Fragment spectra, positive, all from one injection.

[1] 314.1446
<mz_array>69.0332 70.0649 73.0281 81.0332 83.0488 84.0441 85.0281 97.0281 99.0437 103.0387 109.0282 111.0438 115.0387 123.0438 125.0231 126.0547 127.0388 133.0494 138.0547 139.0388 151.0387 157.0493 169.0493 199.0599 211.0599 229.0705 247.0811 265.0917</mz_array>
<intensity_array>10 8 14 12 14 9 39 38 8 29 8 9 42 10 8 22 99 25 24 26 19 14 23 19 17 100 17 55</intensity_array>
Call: Composition C11H24NO9+; not identified further. Class: Organooxygen compounds. RT 1.4 min.
Assigned peaks: 69.0332 C4H5O+; 73.0281 C3H5O2+; 81.0332 C5H5O+; 83.0488 C5H7O+; 85.0281 C4H5O2+; 97.0281 C5H5O2+; 99.0437 C5H7O2+; 103.0387 C4H7O3+; 109.0282 C6H5O2+; 111.0438 C6H7O2+; 115.0387 C5H7O3+; 123.0438 C7H7O2+; 125.0231 C6H5O3+; 127.0388 C6H7O3+; 133.0494 C5H9O4+; 139.0388 C7H7O3+; 151.0387 C8H7O3+; 157.0493 C7H9O4+; 169.0493 C8H9O4+; 199.0599 C9H11O5+; 211.0599 C10H11O5+; 229.0705 C10H13O6+ loss of CH11NO3; 247.0811 C10H15O7+ loss of CH9NO2; 265.0917 C10H17O8+ loss of CH7NO

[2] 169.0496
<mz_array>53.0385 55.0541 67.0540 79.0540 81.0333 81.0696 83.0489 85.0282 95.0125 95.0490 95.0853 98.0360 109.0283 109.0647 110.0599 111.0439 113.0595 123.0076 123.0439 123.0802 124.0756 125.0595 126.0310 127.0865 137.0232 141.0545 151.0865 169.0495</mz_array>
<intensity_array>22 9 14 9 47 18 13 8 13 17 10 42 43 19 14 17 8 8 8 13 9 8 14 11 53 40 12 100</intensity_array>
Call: The ion is best explained as C8H9O4+. Possibly an in-source product of scan 1. RT 1.4 min.
Assigned peaks: 53.0385 C4H5+; 55.0541 C4H7+; 67.0540 C5H7+; 79.0540 C6H7+ loss of C2H2O4; 81.0333 C5H5O+ loss of C3H4O3; 81.0696 C6H9+ loss of C2O4; 83.0489 C5H7O+ loss of C3H2O3; 85.0282 C4H5O2+ loss of C4H4O2; 95.0125 C5H3O2+ loss of C3H6O2; 95.0490 C6H7O+ loss of C2H2O3; 109.0283 C6H5O2+ loss of C2H4O2; 111.0439 C6H7O2+ loss of C2H2O2; 113.0595 C6H9O2+ loss of C2O2; 123.0439 C7H7O2+ loss of CH2O2; 125.0595 C7H9O2+ loss of CO2; 126.0310 C6H6O3+•; 137.0232 C7H5O3+ loss of CH4O; 141.0545 C7H9O3+ loss of CO; 169.0495 C8H9O4+ precursor

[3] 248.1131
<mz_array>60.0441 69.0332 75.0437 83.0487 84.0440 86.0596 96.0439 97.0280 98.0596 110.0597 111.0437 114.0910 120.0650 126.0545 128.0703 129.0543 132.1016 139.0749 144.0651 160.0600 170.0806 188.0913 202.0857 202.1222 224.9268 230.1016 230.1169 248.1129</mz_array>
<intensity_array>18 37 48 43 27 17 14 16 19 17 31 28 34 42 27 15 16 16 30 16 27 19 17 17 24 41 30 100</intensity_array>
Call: Composition C10H18NO6+; not identified further. RT 1.4 min.
Assigned peaks: 60.0441 C2H6NO+; 69.0332 C4H5O+; 75.0437 C3H7O2+; 83.0487 C5H7O+; 84.0440 C4H6NO+; 86.0596 C4H8NO+; 96.0439 C5H6NO+; 97.0280 C5H5O2+; 98.0596 C5H8NO+; 110.0597 C6H8NO+; 111.0437 C6H7O2+; 114.0910 C6H12NO+; 120.0650 C4H10NO3+; 126.0545 C6H8NO2+; 128.0703 C6H10NO2+; 129.0543 C6H9O3+; 132.1016 C6H14NO2+; 139.0749 C8H11O2+; 144.0651 C6H10NO3+; 160.0600 C6H10NO4+ loss of C4H8O2; 170.0806 C8H12NO3+ loss of C2H6O3; 188.0913 C8H14NO4+ loss of C2H4O2; 230.1016 C10H16NO5+ loss of H2O; 248.1129 C10H18NO6+ precursor

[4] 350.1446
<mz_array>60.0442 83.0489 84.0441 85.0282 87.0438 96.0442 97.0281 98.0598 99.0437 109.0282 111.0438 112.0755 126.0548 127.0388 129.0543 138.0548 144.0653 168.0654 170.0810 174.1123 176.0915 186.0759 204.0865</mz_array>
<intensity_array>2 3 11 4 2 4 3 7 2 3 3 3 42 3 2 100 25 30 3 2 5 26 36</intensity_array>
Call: Composition C14H24NO9+; not identified further. RT 1.4 min.
Assigned peaks: 84.0441 C4H6NO+; 96.0442 C5H6NO+; 98.0598 C5H8NO+; 126.0548 C6H8NO2+; 138.0548 C7H8NO2+; 144.0653 C6H10NO3+; 168.0654 C8H10NO3+; 176.0915 C7H14NO4+; 186.0759 C8H12NO4+; 204.0865 C8H14NO5+

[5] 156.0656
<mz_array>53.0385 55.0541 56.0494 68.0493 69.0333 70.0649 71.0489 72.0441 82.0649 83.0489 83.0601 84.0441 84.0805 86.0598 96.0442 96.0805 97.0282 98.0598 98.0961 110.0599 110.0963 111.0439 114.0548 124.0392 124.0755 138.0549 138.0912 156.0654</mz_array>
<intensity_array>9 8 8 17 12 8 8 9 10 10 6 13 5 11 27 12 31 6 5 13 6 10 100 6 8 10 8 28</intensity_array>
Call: Composition C7H10NO3+; not identified further. RT 1.4 min.
Assigned peaks: 53.0385 C4H5+; 55.0541 C4H7+; 56.0494 C3H6N+; 68.0493 C4H6N+ loss of C3H4O3; 69.0333 C4H5O+ loss of C3H5NO2; 70.0649 C4H8N+ loss of C3H2O3; 71.0489 C4H7O+ loss of C3H3NO2; 72.0441 C3H6NO+ loss of C4H4O2; 82.0649 C5H8N+ loss of C2H2O3; 83.0489 C5H7O+ loss of C2H3NO2; 84.0441 C4H6NO+ loss of C3H4O2; 84.0805 C5H10N+ loss of C2O3; 86.0598 C4H8NO+ loss of C3H2O2; 96.0442 C5H6NO+ loss of C2H4O2; 97.0282 C5H5O2+ loss of C2H5NO; 98.0598 C5H8NO+ loss of C2H2O2; 110.0599 C6H8NO+ loss of CH2O2; 111.0439 C6H7O2+ loss of CH3NO; 114.0548 C5H8NO2+ loss of C2H2O; 124.0392 C6H6NO2+ loss of CH4O; 138.0549 C7H8NO2+ loss of H2O; 156.0654 C7H10NO3+ precursor

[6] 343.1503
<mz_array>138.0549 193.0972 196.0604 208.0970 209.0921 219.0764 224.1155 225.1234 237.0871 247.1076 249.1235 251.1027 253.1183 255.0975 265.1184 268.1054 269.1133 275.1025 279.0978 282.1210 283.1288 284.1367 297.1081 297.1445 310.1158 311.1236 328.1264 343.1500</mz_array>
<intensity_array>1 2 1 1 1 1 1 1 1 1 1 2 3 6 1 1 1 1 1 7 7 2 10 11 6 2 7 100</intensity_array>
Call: Likely formula C15H22N2O7 ([M+H]+, ion C15H23N2O7+). Class: Carboxylic acids and derivatives. RT 1.4 min.
Assigned peaks: 138.0549 C7H8NO2+; 193.0972 C10H13N2O2+; 196.0604 C9H10NO4+; 208.0970 C11H14NO3+; 209.0921 C10H13N2O3+; 225.1234 C11H17N2O3+; 237.0871 C11H13N2O4+; 247.1076 C13H15N2O3+ loss of C2H8O4; 249.1235 C13H17N2O3+ loss of C2H6O4; 251.1027 C12H15N2O4+ loss of C3H8O3; 253.1183 C12H17N2O4+ loss of C3H6O3; 255.0975 C11H15N2O5+ loss of C4H8O2; 265.1184 C13H17N2O4+ loss of C2H6O3; 268.1054 C12H16N2O5+•; 269.1133 C12H17N2O5+ loss of C3H6O2; 275.1025 C14H15N2O4+ loss of CH8O3; 279.0978 C13H15N2O5+ loss of C2H8O2; 282.1210 C13H18N2O5+•; 283.1288 C13H19N2O5+ loss of C2H4O2; 284.1367 C13H20N2O5+•; 297.1081 C13H17N2O6+ loss of C2H6O; 297.1445 C14H21N2O5+ loss of CH2O2; 310.1158 C14H18N2O6+•; 311.1236 C14H19N2O6+ loss of CH4O; 328.1264 C14H20N2O7+•; 343.1500 C15H23N2O7+ precursor

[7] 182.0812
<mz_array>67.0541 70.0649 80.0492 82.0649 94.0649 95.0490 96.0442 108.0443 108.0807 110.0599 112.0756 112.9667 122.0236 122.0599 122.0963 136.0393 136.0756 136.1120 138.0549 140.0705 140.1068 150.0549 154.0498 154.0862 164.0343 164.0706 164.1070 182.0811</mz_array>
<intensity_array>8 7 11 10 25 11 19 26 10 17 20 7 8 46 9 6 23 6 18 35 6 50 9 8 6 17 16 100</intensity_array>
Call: Composition C9H12NO3+; not identified further. RT 1.4 min.
Assigned peaks: 67.0541 C5H7+; 70.0649 C4H8N+; 80.0492 C5H6N+; 82.0649 C5H8N+; 94.0649 C6H8N+ loss of C3H4O3; 95.0490 C6H7O+ loss of C3H5NO2; 96.0442 C5H6NO+ loss of C4H6O2; 108.0443 C6H6NO+ loss of C3H6O2; 108.0807 C7H10N+ loss of C2H2O3; 110.0599 C6H8NO+ loss of C3H4O2; 112.0756 C6H10NO+ loss of C3H2O2; 122.0236 C6H4NO2+ loss of C3H8O; 122.0599 C7H8NO+ loss of C2H4O2; 136.0393 C7H6NO2+ loss of C2H6O; 136.0756 C8H10NO+ loss of CH2O2; 138.0549 C7H8NO2+ loss of C2H4O; 140.0705 C7H10NO2+ loss of C2H2O; 150.0549 C8H8NO2+ loss of CH4O; 154.0498 C7H8NO3+ loss of C2H4; 154.0862 C8H12NO2+ loss of CO; 164.0706 C9H10NO2+ loss of H2O; 182.0811 C9H12NO3+ precursor

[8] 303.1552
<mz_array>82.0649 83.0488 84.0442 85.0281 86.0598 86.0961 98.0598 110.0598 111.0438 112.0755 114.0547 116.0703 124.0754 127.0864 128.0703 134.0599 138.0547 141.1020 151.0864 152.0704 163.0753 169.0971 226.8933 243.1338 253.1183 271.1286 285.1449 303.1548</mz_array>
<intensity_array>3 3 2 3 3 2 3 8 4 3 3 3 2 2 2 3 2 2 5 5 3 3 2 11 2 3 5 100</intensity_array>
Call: Composition C13H23N2O6+; not identified further. RT 1.5 min.
Assigned peaks: 82.0649 C5H8N+; 83.0488 C5H7O+; 84.0442 C4H6NO+; 85.0281 C4H5O2+; 86.0598 C4H8NO+; 86.0961 C5H12N+; 98.0598 C5H8NO+; 110.0598 C6H8NO+; 111.0438 C6H7O2+; 112.0755 C6H10NO+; 114.0547 C5H8NO2+; 116.0703 C5H10NO2+; 124.0754 C7H10NO+; 127.0864 C6H11N2O+; 128.0703 C6H10NO2+; 134.0599 C8H8NO+; 138.0547 C7H8NO2+; 141.1020 C7H13N2O+; 151.0864 C8H11N2O+; 152.0704 C8H10NO2+; 163.0753 C10H11O2+; 169.0971 C8H13N2O2+; 243.1338 C11H19N2O4+ loss of C2H4O2; 253.1183 C12H17N2O4+ loss of CH6O2; 271.1286 C12H19N2O5+ loss of CH4O; 285.1449 C13H21N2O5+ loss of H2O; 303.1548 C13H23N2O6+ precursor

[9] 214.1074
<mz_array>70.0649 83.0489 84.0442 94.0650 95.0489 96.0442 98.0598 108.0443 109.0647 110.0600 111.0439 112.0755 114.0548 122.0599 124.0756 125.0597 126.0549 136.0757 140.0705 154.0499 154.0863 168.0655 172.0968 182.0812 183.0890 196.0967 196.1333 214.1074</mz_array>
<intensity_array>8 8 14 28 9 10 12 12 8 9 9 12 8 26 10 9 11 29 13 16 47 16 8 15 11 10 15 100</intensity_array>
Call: Composition C10H16NO4+; not identified further. RT 1.5 min.
Assigned peaks: 70.0649 C4H8N+; 83.0489 C5H7O+; 84.0442 C4H6NO+; 94.0650 C6H8N+; 95.0489 C6H7O+; 96.0442 C5H6NO+; 98.0598 C5H8NO+; 108.0443 C6H6NO+; 109.0647 C7H9O+; 110.0600 C6H8NO+; 111.0439 C6H7O2+; 112.0755 C6H10NO+; 114.0548 C5H8NO2+; 122.0599 C7H8NO+ loss of C3H8O3; 124.0756 C7H10NO+ loss of C3H6O3; 125.0597 C7H9O2+ loss of C3H7NO2; 126.0549 C6H8NO2+ loss of C4H8O2; 136.0757 C8H10NO+ loss of C2H6O3; 140.0705 C7H10NO2+ loss of C3H6O2; 154.0499 C7H8NO3+ loss of C3H8O; 154.0863 C8H12NO2+ loss of C2H4O2; 168.0655 C8H10NO3+ loss of C2H6O; 172.0968 C8H14NO3+ loss of C2H2O; 182.0812 C9H12NO3+ loss of CH4O; 183.0890 C9H13NO3+•; 196.0967 C10H14NO3+ loss of H2O; 214.1074 C10H16NO4+ precursor

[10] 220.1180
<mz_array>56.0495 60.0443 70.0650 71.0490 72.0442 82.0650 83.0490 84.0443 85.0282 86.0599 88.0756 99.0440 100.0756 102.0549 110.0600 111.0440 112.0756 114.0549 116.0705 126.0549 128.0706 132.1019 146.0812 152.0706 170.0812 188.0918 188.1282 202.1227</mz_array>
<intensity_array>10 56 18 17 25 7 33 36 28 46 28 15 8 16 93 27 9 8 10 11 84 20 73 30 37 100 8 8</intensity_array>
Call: Composition C9H18NO5+; not identified further. Class: Organooxygen compounds. RT 1.5 min.
Assigned peaks: 56.0495 C3H6N+; 60.0443 C2H6NO+; 70.0650 C4H8N+; 71.0490 C4H7O+; 72.0442 C3H6NO+; 82.0650 C5H8N+; 83.0490 C5H7O+; 84.0443 C4H6NO+; 85.0282 C4H5O2+; 86.0599 C4H8NO+; 88.0756 C4H10NO+; 99.0440 C5H7O2+; 100.0756 C5H10NO+; 102.0549 C4H8NO2+; 110.0600 C6H8NO+; 111.0440 C6H7O2+; 112.0756 C6H10NO+; 114.0549 C5H8NO2+; 116.0705 C5H10NO2+; 126.0549 C6H8NO2+ loss of C3H10O3; 128.0706 C6H10NO2+ loss of C3H8O3; 132.1019 C6H14NO2+ loss of C3H4O3; 146.0812 C6H12NO3+ loss of C3H6O2; 152.0706 C8H10NO2+ loss of CH8O3; 170.0812 C8H12NO3+ loss of CH6O2; 188.0918 C8H14NO4+ loss of CH4O

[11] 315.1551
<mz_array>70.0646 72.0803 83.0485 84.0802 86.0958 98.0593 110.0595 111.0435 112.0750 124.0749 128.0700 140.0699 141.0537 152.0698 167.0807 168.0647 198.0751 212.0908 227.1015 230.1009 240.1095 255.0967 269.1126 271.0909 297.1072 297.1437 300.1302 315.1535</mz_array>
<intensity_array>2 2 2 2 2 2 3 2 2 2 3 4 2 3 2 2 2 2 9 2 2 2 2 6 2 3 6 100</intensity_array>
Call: Composition C14H23N2O6+; not identified further. RT 1.5 min.
Assigned peaks: 70.0646 C4H8N+; 72.0803 C4H10N+; 83.0485 C5H7O+; 84.0802 C5H10N+; 86.0958 C5H12N+; 98.0593 C5H8NO+; 110.0595 C6H8NO+; 111.0435 C6H7O2+; 112.0750 C6H10NO+; 124.0749 C7H10NO+; 128.0700 C6H10NO2+; 140.0699 C7H10NO2+; 141.0537 C7H9O3+; 152.0698 C8H10NO2+; 167.0807 C8H11N2O2+; 168.0647 C8H10NO3+; 198.0751 C9H12NO4+; 212.0908 C10H14NO4+; 227.1015 C10H15N2O4+ loss of C4H8O2; 240.1095 C11H16N2O4+•; 255.0967 C11H15N2O5+ loss of C3H8O; 269.1126 C12H17N2O5+ loss of C2H6O; 297.1437 C14H21N2O5+ loss of H2O; 300.1302 C13H20N2O6+•; 315.1535 C14H23N2O6+ precursor

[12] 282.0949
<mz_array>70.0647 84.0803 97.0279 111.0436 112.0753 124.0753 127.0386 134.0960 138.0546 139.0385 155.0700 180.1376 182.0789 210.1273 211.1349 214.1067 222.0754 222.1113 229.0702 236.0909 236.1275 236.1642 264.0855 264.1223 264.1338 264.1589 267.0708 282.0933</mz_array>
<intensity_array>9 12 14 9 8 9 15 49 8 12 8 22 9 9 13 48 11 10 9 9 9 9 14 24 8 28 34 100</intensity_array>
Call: Composition C11H17NNaO6+; not identified further. This ion alone may not settle the call. RT 1.5 min.
Assigned peaks: 70.0647 C4H8N+; 84.0803 C5H10N+; 97.0279 C5H5O2+; 111.0436 C6H7O2+; 112.0753 C6H10NO+; 124.0753 C7H10NO+; 127.0386 C6H7O3+; 134.0960 C9H12N+; 138.0546 C7H8NO2+; 139.0385 C7H7O3+; 155.0700 C8H11O3+; 182.0789 C7H13NNaO3+; 214.1067 C10H16NO4+ loss of CHNaO2; 222.0754 C11H12NO4+ loss of H5NaO2; 229.0702 C10H13O6+ loss of CH4NNa; 267.0708 C10H14NNaO6+•; 282.0933 C11H17NNaO6+ precursor

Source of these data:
MS platform: Orbitrap Fusion Lumos
This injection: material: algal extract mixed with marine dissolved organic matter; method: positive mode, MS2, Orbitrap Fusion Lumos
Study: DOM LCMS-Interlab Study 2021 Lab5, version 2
